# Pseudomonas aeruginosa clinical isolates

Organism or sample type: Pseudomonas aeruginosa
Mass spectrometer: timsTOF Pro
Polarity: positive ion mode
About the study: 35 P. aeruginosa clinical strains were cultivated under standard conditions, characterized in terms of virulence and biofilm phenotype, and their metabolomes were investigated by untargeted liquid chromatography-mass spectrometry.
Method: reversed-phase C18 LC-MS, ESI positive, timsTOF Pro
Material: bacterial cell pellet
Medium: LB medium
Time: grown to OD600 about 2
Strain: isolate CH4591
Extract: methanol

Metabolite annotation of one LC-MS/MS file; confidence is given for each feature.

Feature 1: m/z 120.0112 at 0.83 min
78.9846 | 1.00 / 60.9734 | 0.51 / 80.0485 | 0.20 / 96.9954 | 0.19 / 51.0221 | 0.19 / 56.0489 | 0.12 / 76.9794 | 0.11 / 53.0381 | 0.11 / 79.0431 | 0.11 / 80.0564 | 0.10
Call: Composition C3H6NO2S+; not identified further. Estimated probability 0.92.
Fragment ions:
- 56.0489: C3H6N+ loss of O2S
- 60.9734: CHOS+ loss of C2H5NO
- 78.9846: CH3O2S+ loss of C2H3N

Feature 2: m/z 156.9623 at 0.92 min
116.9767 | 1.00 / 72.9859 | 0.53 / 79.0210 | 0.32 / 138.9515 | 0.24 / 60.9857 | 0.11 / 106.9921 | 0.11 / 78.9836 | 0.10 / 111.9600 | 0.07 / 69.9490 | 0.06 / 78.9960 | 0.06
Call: No confident match or formula.

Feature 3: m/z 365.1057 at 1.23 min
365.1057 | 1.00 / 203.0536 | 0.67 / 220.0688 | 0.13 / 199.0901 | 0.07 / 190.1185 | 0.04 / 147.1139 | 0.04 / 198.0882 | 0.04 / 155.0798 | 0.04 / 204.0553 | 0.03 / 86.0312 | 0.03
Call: Composition C12H22NaO11+; not identified further. Likely class: Organooxygen compounds. Estimated probability 1.00.
Fragment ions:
- 203.0536: C6H12NaO6+
- 365.1057: precursor
